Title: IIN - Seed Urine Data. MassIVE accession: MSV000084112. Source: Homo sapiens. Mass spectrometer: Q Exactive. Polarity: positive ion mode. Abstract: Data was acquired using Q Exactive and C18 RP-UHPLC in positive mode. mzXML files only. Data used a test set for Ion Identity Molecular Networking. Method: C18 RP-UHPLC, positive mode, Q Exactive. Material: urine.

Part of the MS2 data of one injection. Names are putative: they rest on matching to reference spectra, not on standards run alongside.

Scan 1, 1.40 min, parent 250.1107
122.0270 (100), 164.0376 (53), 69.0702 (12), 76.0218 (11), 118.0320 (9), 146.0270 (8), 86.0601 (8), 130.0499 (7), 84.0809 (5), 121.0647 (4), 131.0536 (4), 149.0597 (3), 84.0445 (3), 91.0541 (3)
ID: C10H20NO4S+; most likely C10H19NO4S as [M+H]+. No structure assigned. Likely class: Carboxylic acids and derivatives.
Fragment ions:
164.0376 C5H10NO3S+
146.0270 C5H8NO2S+
130.0499 C5H8NO3+
122.0270 C3H8NO2S+
121.0647 C8H9O+
118.0320 C4H8NOS+
86.0601 C4H8NO+
84.0809 C5H10N+
76.0218 C2H6NS+
69.0702 C5H9+
Structure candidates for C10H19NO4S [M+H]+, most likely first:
N-acetylfelinine*, CC(=O)NC(CSC(C)(C)CCO)C(=O)O, p=0.18
not listed, p=0.82

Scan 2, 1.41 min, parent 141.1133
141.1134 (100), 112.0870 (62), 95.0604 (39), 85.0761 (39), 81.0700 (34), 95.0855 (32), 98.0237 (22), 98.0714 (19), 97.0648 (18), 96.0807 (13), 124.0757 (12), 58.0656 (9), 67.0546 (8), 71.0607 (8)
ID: C6H13N4+; most likely C6H12N4 as [M+H]+. No structure assigned.
Fragment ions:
141.1134 C6H13N4+ (precursor)
112.0870 C5H10N3+
98.0714 C4H8N3+
95.0604 C5H7N2+
85.0761 C4H9N2+
71.0607 C3H7N2+
58.0656 C3H8N+
Structure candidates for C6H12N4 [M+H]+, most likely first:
Methenamine, C1N2CN3CN1CN(C2)C3, p=0.30
1,3,5,7-tetrazatricyclo[5.1.1.13,5]decane, C1N2CN1CN1CN(C1)C2, p=0.15
1,3,6,8-tetrazatricyclo[4.3.1.03,8]decane, C1CN2CN3CN1CN2C3, p=0.05
not listed, p=0.50

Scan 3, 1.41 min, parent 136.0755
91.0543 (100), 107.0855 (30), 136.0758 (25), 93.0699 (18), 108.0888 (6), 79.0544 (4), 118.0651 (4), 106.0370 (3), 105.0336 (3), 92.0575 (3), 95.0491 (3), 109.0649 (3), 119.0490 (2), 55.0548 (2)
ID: Ion formula C8H10NO+; adduct and structure open.
Fragment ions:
136.0758 C8H10NO+ (precursor)
93.0699 C7H9+
91.0543 C7H7+
79.0544 C6H7+

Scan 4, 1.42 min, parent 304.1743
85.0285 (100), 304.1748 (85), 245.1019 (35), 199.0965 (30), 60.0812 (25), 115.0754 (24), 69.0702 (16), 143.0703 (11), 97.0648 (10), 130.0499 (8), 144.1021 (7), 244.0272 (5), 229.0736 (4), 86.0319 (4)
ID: Lipid: CAR 7:1;O2 (C14H25NO6, [M+H]+).
Fragment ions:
304.1748 C14H26NO6+ (precursor)
245.1019 C11H17O6+
199.0965 C10H15O4+
144.1021 C7H14NO2+
143.0703 C7H11O3+
130.0499 C5H8NO3+
115.0754 C6H11O2+
97.0648 C6H9O+
85.0285 C4H5O2+
69.0702 C5H9+
60.0812 C3H10N+

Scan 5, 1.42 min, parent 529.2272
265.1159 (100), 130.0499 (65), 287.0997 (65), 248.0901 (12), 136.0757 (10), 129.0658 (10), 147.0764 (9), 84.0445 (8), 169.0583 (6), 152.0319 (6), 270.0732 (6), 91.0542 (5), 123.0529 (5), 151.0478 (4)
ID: Ion formula C26H33N4O8+; adduct and structure open. Likely class: Carboxylic acids and derivatives.
Fragment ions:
147.0764 C5H11N2O3+
136.0757 C8H10NO+
130.0499 C5H8NO3+
129.0658 C5H9N2O2+
91.0542 C7H7+
84.0445 C4H6NO+

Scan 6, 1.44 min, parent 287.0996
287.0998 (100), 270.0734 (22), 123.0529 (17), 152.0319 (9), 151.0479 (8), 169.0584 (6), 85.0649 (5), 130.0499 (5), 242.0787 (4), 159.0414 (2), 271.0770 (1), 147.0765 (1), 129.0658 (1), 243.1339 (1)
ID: [M+Na]+ of C13H16N2O4. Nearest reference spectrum Phenylacetylglutamine, NC(=O)CCC(NC(=O)Cc1ccccc1)C(=O)O; the fit is partial, so an isomer is as likely. Compound class: Organic acids and derivatives / Carboxylic acids and derivatives.
Fragment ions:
287.0998 C13H16N2NaO4+ (precursor)
270.0734 C13H13NNaO4+
169.0584 C5H10N2NaO3+
152.0319 C5H7NNaO3+
151.0479 C5H8N2NaO2+
123.0529 C4H8N2NaO+

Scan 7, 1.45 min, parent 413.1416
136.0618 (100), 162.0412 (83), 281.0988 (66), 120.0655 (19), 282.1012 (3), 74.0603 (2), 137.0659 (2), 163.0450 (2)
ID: C15H20N6O8, seen as [M+H]+. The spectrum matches N6-Threonylcarbamoyladenosine, CC(O)C(NC(=O)Nc1ncnc2c1ncn2C1OC(CO)C(O)C1O)C(=O)O (MSI level 2). Belongs to Purine nucleosides.
Fragment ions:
281.0988 C10H13N6O4+ from *n1cnc2c(NC(=O)NC(C(=O)O)C(C)O)ncnc21
162.0412 C6H4N5O+
136.0618 C5H6N5+ protonated adenine
120.0655 C4H10NO3+ from *NC(C(=O)O)C(C)O
74.0603 C3H8NO+

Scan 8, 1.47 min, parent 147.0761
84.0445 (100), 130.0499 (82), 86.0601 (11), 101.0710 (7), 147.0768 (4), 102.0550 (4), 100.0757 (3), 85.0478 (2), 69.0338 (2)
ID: Ion formula C5H11N2O3+; adduct and structure open. Likely class: Carboxylic acids and derivatives. Possibly formed in the source.
Fragment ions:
147.0768 C5H11N2O3+ (precursor)
130.0499 C5H8NO3+
101.0710 C4H9N2O+
86.0601 C4H8NO+
84.0445 C4H6NO+

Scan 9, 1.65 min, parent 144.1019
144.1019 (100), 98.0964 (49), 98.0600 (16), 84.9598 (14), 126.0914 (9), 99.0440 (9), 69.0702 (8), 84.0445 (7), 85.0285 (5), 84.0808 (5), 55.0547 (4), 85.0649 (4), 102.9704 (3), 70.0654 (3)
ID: Ion formula C7H14NO2+; adduct and structure open.
Fragment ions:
144.1019 C7H14NO2+ (precursor)
126.0914 C7H12NO+
99.0440 C5H7O2+
98.0964 C6H12N+
98.0600 C5H8NO+
85.0649 C5H9O+
85.0285 C4H5O2+
84.0808 C5H10N+
84.0445 C4H6NO+
70.0654 C4H8N+
69.0702 C5H9+
55.0547 C4H7+

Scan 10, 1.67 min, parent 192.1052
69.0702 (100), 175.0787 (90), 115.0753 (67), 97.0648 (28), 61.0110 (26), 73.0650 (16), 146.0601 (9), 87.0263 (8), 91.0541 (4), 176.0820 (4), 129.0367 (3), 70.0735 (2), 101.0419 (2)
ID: Ion formula C8H18NO2S+; adduct and structure open.
Fragment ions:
175.0787 C8H15O2S+
115.0753 C6H11O2+
97.0648 C6H9O+
91.0541 C7H7+
87.0263 C4H7S+
73.0650 C4H9O+
69.0702 C5H9+
61.0110 C2H5S+

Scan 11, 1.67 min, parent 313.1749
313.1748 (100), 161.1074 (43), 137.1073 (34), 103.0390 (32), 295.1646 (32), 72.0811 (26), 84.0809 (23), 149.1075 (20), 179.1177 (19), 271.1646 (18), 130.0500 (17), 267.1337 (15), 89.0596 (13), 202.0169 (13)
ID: Tentative composition C15H25N2O5+.
Fragment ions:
313.1748 C15H25N2O5+ (precursor)
295.1646 C15H23N2O4+
271.1646 C13H23N2O4+
267.1337 C13H19N2O4+
179.1177 C10H15N2O+
161.1074 C10H13N2+
149.1075 C9H13N2+
137.1073 C8H13N2+
130.0500 C5H8NO3+
103.0390 C4H7O3+
89.0596 C4H9O2+
84.0809 C5H10N+
72.0811 C4H10N+
Structure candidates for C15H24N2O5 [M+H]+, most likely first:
CC(=O)Nc1cc(C)c(C)cc1NCC(O)C(O)C(O)CO (in silico), p=0.13
not listed, p=0.87

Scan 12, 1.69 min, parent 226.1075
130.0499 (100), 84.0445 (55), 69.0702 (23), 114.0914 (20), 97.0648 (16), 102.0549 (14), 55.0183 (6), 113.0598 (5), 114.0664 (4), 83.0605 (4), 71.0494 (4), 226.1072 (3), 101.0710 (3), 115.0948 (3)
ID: Ion formula C11H16NO4+; adduct and structure open. Likely class: Carboxylic acids and derivatives.
Fragment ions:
226.1072 C11H16NO4+ (precursor)
130.0499 C5H8NO3+
114.0914 C6H12NO+
113.0598 C6H9O2+
102.0549 C4H8NO2+
97.0648 C6H9O+
84.0445 C4H6NO+
69.0702 C5H9+
55.0183 C3H3O+

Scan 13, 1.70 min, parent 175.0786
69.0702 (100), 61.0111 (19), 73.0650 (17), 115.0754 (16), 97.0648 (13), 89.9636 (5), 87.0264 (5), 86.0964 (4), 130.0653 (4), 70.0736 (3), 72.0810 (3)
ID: Ion formula C8H15O2S+; adduct and structure open.
Fragment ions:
115.0754 C6H11O2+
97.0648 C6H9O+
87.0264 C4H7S+
73.0650 C4H9O+
69.0702 C5H9+
61.0111 C2H5S+

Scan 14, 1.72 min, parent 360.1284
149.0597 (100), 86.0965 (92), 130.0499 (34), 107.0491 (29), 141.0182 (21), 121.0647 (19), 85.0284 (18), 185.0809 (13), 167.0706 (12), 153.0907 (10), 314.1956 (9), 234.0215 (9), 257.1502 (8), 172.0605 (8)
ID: Ion formula C15H22NO9+; adduct and structure open. Likely class: Organooxygen compounds.
Fragment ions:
185.0809 C9H13O4+
172.0605 C7H10NO4+
167.0706 C9H11O3+
153.0907 C9H13O2+
149.0597 C9H9O2+
141.0182 C6H5O4+
121.0647 C8H9O+
107.0491 C7H7O+
85.0284 C4H5O2+

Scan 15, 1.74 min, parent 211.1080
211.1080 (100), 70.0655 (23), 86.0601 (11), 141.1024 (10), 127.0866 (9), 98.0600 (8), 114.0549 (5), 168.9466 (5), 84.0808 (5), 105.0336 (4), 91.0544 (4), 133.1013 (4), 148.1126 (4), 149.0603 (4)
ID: C10H15N2O3+; most likely C10H14N2O3 as [M+H]+. No structure assigned. Likely class: Carboxylic acids and derivatives.
Fragment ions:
211.1080 C10H15N2O3+ (precursor)
149.0603 C9H9O2+
141.1024 C7H13N2O+
127.0866 C6H11N2O+
114.0549 C5H8NO2+
105.0336 C7H5O+
98.0600 C5H8NO+
91.0544 C7H7+
86.0601 C4H8NO+
84.0808 C5H10N+
70.0655 C4H8N+
Structure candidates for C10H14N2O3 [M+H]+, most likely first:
Cyclic-Pro-hyp, O=C1C2CC(O)CN2C(=O)C2CCCN12, p=0.38
Pelopurin A, O=C1C2CCCN2C(=O)C2(O)CCCN12, p=0.04
1-(6-oxopiperidin-2-yl)piperidine-2,5-dione, O=C1CCC(=O)N(C2CCCC(=O)N2)C1, p=0.04
not listed, p=0.54

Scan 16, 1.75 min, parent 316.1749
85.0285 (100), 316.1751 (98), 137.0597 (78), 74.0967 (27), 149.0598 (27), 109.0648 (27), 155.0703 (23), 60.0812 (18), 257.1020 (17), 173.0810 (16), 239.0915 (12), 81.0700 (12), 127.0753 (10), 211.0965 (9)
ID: acylcarnitine; CAR 8:2;O2; C15H25NO6; [M+H]+.
Fragment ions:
316.1751 C15H26NO6+ (precursor)
257.1020 C12H17O6+
239.0915 C12H15O5+
211.0965 C11H15O4+
173.0810 C8H13O4+
155.0703 C8H11O3+
149.0598 C9H9O2+
137.0597 C8H9O2+
127.0753 C7H11O2+
109.0648 C7H9O+
85.0285 C4H5O2+
81.0700 C6H9+
74.0967 C4H12N+
60.0812 C3H10N+

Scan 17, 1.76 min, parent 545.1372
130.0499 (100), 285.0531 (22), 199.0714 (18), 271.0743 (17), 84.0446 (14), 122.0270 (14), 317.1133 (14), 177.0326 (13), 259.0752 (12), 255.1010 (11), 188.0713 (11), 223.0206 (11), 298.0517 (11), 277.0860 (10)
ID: C21H29N4O9S2+; most likely C21H28N4O9S2 as [M+H]+. No structure assigned. Likely class: Carboxylic acids and derivatives.
Fragment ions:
298.0517 C8H16N3O5S2+
285.0531 C11H13N2O5S+
199.0714 C8H11N2O4+
188.0713 C11H10NO2+
130.0499 C5H8NO3+
122.0270 C3H8NO2S+
84.0446 C4H6NO+
Structure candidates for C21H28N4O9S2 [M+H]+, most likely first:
NC(CSSCC(NC(=O)CCC(NC(=O)Cc1ccccc1)C(=O)O)C(=O)NCC(=O)O)C(=O)O (in silico), p=0.20
not listed, p=0.80

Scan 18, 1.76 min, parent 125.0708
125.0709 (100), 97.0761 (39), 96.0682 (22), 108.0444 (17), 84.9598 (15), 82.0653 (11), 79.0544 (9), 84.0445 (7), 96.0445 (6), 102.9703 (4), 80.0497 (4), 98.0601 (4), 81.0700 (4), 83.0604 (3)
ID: C6H9N2O+; most likely C6H8N2O as [M+H]+. No structure assigned.
Fragment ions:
125.0709 C6H9N2O+ (precursor)
108.0444 C6H6NO+
98.0601 C5H8NO+
97.0761 C5H9N2+
96.0445 C5H6NO+
84.0445 C4H6NO+
83.0604 C4H7N2+
82.0653 C5H8N+
80.0497 C5H6N+

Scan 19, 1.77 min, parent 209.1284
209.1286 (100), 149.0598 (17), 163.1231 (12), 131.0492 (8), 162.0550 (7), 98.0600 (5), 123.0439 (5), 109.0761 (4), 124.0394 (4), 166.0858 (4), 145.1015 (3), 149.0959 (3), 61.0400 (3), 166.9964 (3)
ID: Ion formula C11H17N2O2+; adduct and structure open. Likely class: Carboxylic acids and derivatives.
Fragment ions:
209.1286 C11H17N2O2+ (precursor)
166.0858 C9H12NO2+
163.1231 C10H15N2+
149.0959 C10H13O+
149.0598 C9H9O2+
131.0492 C9H7O+
124.0394 C6H6NO2+
123.0439 C7H7O2+
109.0761 C6H9N2+
98.0600 C5H8NO+

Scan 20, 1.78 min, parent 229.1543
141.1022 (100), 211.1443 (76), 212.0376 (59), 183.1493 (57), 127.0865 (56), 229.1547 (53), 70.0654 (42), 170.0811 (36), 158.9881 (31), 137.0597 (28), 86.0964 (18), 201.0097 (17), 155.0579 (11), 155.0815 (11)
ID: C11H21N2O3+; most likely C11H20N2O3 as [M+H]+. No structure assigned. Likely class: Carboxylic acids and derivatives.
Fragment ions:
229.1547 C11H21N2O3+ (precursor)
211.1443 C11H19N2O2+
183.1493 C10H19N2O+
170.0811 C8H12NO3+
155.0815 C7H11N2O2+
155.0579 C7H9NO3+•
141.1022 C7H13N2O+
137.0597 C8H9O2+
127.0865 C6H11N2O+
86.0964 C5H12N+
70.0654 C4H8N+

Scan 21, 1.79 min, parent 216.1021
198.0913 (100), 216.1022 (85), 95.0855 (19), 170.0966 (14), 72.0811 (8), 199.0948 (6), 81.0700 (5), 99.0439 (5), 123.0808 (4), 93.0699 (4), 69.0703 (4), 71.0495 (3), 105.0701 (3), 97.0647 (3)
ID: C13H14NO2+; most likely C13H13NO2 as [M+H]+. No structure assigned.
Fragment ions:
216.1022 C13H14NO2+ (precursor)
198.0913 C13H12NO+
170.0966 C12H12N+
99.0439 C5H7O2+
95.0855 C7H11+
81.0700 C6H9+

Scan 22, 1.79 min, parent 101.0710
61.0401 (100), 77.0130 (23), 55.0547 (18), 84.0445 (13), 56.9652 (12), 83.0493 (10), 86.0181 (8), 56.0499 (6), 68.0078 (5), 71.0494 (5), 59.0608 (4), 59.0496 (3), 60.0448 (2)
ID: C4H9N2O+; most likely C4H8N2O as [M+H]+. No structure assigned.
Fragment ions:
84.0445 C4H6NO+
56.0499 C3H6N+

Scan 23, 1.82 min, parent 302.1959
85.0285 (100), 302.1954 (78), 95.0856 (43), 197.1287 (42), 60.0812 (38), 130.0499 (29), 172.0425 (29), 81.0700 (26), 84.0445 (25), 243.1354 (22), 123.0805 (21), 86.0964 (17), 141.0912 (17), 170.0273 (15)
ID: Fragments are those of a acylcarnitine. Mass fits CAR 8:1;O, C15H27NO5, as [M+H]+.
Fragment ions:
302.1954 C15H28NO5+ (precursor)
141.0912 C8H13O2+
130.0499 C5H8NO3+
123.0805 C8H11O+
95.0856 C7H11+
86.0964 C5H12N+
85.0285 C4H5O2+
84.0445 C4H6NO+
81.0700 C6H9+
60.0812 C3H10N+

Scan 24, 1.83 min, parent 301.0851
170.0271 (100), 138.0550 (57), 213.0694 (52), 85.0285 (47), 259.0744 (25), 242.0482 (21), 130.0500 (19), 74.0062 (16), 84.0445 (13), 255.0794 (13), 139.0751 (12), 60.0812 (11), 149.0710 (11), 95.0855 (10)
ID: C12H17N2O5S+ fits the precursor and fragments; [M+H]+ of C12H16N2O5S. Structure not assigned.
Fragment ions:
259.0744 C10H15N2O4S+
255.0794 C11H15N2O3S+
242.0482 C10H12NO4S+
213.0694 C9H13N2O2S+
170.0271 C7H8NO2S+
149.0710 C8H9N2O+
139.0751 C8H11O2+
138.0550 C7H8NO2+
130.0500 C5H8NO3+
95.0855 C7H11+
85.0285 C4H5O2+
84.0445 C4H6NO+
74.0062 C2H4NS+
60.0812 C3H10N+

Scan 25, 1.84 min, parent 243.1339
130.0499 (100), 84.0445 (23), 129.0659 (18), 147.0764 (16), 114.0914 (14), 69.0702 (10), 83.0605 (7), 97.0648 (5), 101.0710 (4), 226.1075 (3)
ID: Ion formula C11H19N2O4+; adduct and structure open. Likely class: Carboxylic acids and derivatives.
Fragment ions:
147.0764 C5H11N2O3+
130.0499 C5H8NO3+
129.0659 C5H9N2O2+
114.0914 C6H12NO+
101.0710 C4H9N2O+
97.0648 C6H9O+
84.0445 C4H6NO+
83.0605 C4H7N2+
69.0702 C5H9+

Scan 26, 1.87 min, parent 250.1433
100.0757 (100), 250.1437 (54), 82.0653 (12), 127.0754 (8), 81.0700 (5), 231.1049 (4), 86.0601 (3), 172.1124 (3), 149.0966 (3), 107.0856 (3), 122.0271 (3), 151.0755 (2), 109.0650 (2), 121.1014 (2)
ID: Ion formula C14H20NO3+; adduct and structure open.
Fragment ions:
250.1437 C14H20NO3+ (precursor)
127.0754 C7H11O2+
100.0757 C5H10NO+
82.0653 C5H8N+
81.0700 C6H9+

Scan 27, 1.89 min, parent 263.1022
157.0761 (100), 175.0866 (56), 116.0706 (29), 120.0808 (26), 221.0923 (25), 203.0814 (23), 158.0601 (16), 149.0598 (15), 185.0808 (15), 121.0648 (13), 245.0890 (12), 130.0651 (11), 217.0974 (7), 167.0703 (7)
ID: C13H15N2O4+; most likely C13H14N2O4 as [M+H]+. No structure assigned. Likely class: Indoles and derivatives.
Fragment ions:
221.0923 C11H13N2O3+
217.0974 C12H13N2O2+
203.0814 C11H11N2O2+
185.0808 C9H13O4+
175.0866 C10H11N2O+
167.0703 C9H11O3+
158.0601 C10H8NO+
157.0761 C10H9N2+
149.0598 C9H9O2+
130.0651 C9H8N+
121.0648 C8H9O+
120.0808 C8H10N+
116.0706 C5H10NO2+
Structure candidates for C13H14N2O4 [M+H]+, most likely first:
CC(=O)N1C(C(=O)O)CC2(O)c3ccccc3NC12, p=0.40
2-acetamido-3-(2-oxo-1,3-dihydroindol-3-yl)propanoic acid, CC(=O)NC(CC1C(=O)Nc2ccccc21)C(=O)O, p=0.16
not listed, p=0.44

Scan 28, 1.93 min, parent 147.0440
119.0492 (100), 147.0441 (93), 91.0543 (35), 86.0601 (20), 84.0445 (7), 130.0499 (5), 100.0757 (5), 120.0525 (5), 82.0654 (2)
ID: Ion formula C9H7O2+; adduct and structure open.
Fragment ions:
147.0441 C9H7O2+ (precursor)
119.0492 C8H7O+
91.0543 C7H7+

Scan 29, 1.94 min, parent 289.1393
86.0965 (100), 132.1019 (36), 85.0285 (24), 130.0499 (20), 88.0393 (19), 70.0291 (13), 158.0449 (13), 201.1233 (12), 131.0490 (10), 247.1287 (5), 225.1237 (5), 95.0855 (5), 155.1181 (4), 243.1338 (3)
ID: C12H21N2O6+; most likely C12H20N2O6 as [M+H]+. No structure assigned. Likely class: Carboxylic acids and derivatives.
Fragment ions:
247.1287 C10H19N2O5+
225.1237 C11H17N2O3+
201.1233 C9H17N2O3+
158.0449 C6H8NO4+
155.1181 C8H15N2O+
132.1019 C6H14NO2+
131.0490 C9H7O+
130.0499 C5H8NO3+
95.0855 C7H11+
88.0393 C3H6NO2+
86.0965 C5H12N+
85.0285 C4H5O2+
70.0291 C3H4NO+

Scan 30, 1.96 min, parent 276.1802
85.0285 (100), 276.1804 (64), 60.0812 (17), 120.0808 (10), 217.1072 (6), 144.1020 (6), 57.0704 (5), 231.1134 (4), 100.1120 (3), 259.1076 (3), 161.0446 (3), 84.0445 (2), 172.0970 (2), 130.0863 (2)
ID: [M+H]+ of CAR 6:0;O, C13H25NO5 (rule-based lipid annotation).
Fragment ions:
276.1804 C13H26NO5+ (precursor)
217.1072 C10H17O5+
144.1020 C7H14NO2+
120.0808 C8H10N+
85.0285 C4H5O2+
60.0812 C3H10N+
57.0704 C4H9+
